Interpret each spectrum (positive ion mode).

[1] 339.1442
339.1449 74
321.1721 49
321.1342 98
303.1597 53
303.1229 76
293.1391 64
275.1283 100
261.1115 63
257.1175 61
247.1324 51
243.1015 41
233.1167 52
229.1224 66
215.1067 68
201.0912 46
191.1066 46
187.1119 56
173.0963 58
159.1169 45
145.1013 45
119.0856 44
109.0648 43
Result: C17H23O7+; most likely C17H22O7 as [M+H]+. No structure assigned. Elutes at 304 s.
Assigned peaks: 339.1449 C17H23O7+ (precursor); 321.1342 C17H21O6+; 303.1229 C17H19O5+; 293.1391 C16H21O5+; 275.1283 C16H19O4+; 261.1115 C15H17O4+; 257.1175 C16H17O3+; 247.1324 C15H19O3+; 243.1015 C15H15O3+; 233.1167 C14H17O3+; 229.1224 C15H17O2+; 215.1067 C14H15O2+; 201.0912 C13H13O2+; 191.1066 C12H15O2+; 187.1119 C13H15O+; 173.0963 C12H13O+; 159.1169 C12H15+; 145.1013 C11H13+; 119.0856 C9H11+; 109.0648 C7H9O+

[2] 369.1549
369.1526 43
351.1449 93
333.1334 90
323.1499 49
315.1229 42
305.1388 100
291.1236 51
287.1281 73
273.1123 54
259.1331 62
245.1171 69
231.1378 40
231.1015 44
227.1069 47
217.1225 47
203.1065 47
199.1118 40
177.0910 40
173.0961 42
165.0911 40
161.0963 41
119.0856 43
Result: C18H25O8+; most likely C18H24O8 as [M+H]+. No structure assigned. Elutes at 304 s.
Assigned peaks: 369.1526 C18H25O8+ (precursor); 351.1449 C18H23O7+; 333.1334 C18H21O6+; 323.1499 C17H23O6+; 315.1229 C18H19O5+; 305.1388 C17H21O5+; 291.1236 C16H19O5+; 287.1281 C17H19O4+; 273.1123 C16H17O4+; 259.1331 C16H19O3+; 245.1171 C15H17O3+; 231.1378 C15H19O2+; 231.1015 C14H15O3+; 227.1069 C15H15O2+; 217.1225 C14H17O2+; 203.1065 C13H15O2+; 199.1118 C14H15O+; 177.0910 C11H13O2+; 173.0961 C12H13O+; 165.0911 C10H13O2+; 161.0963 C11H13O+; 119.0856 C9H11+

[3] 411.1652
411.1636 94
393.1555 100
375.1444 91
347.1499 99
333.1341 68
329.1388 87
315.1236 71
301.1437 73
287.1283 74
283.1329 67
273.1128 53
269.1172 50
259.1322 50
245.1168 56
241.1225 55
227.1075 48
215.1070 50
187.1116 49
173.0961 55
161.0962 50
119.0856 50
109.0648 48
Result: C20H27O9+; most likely C20H26O9 as [M+H]+. No structure assigned. Elutes at 305 s.
Assigned peaks: 411.1636 C20H27O9+ (precursor); 393.1555 C20H25O8+; 375.1444 C20H23O7+; 347.1499 C19H23O6+; 333.1341 C18H21O6+; 329.1388 C19H21O5+; 315.1236 C18H19O5+; 301.1437 C18H21O4+; 287.1283 C17H19O4+; 283.1329 C18H19O3+; 273.1128 C16H17O4+; 269.1172 C17H17O3+; 259.1322 C16H19O3+; 245.1168 C15H17O3+; 241.1225 C16H17O2+; 227.1075 C15H15O2+; 215.1070 C14H15O2+; 187.1116 C13H15O+; 173.0961 C12H13O+; 161.0962 C11H13O+; 119.0856 C9H11+; 109.0648 C7H9O+

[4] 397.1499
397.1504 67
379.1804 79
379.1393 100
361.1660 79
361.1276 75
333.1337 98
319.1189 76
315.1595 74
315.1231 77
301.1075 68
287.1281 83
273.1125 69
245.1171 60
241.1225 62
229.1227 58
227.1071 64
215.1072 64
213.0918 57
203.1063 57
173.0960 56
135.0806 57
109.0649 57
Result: C19H25O9+; most likely C19H24O9 as [M+H]+. No structure assigned. Elutes at 309 s.
Assigned peaks: 397.1504 C19H25O9+ (precursor); 379.1393 C19H23O8+; 361.1276 C19H21O7+; 333.1337 C18H21O6+; 315.1231 C18H19O5+; 301.1075 C17H17O5+; 287.1281 C17H19O4+; 273.1125 C16H17O4+; 245.1171 C15H17O3+; 241.1225 C16H17O2+; 229.1227 C15H17O2+; 227.1071 C15H15O2+; 215.1072 C14H15O2+; 213.0918 C14H13O2+; 203.1063 C13H15O2+; 173.0960 C12H13O+; 135.0806 C9H11O+; 109.0649 C7H9O+

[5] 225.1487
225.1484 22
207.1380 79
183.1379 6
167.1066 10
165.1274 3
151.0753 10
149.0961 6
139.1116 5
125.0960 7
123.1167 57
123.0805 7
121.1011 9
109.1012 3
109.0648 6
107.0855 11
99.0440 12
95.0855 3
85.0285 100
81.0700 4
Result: C13H21O3+; most likely C13H20O3 as [M+H]+. No structure assigned. Elutes at 310 s.
Assigned peaks: 225.1484 C13H21O3+ (precursor); 207.1380 C13H19O2+; 183.1379 C11H19O2+; 167.1066 C10H15O2+; 151.0753 C9H11O2+; 149.0961 C10H13O+; 139.1116 C9H15O+; 125.0960 C8H13O+; 123.1167 C9H15+; 123.0805 C8H11O+; 121.1011 C9H13+; 109.0648 C7H9O+; 107.0855 C8H11+; 99.0440 C5H7O2+; 85.0285 C4H5O2+; 81.0700 C6H9+

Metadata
Source given for the study: environmental samples
Instrument: Q Exactive
Study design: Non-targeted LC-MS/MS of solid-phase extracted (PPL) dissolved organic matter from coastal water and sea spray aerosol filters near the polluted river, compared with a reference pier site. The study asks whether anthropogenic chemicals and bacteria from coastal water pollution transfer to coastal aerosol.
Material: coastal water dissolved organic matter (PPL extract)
Study: IB Spray-Bio-DOM 2019 - Non-targted Metabolomics from Seaspray-Aerosol and River and Ocean DOM
Accession: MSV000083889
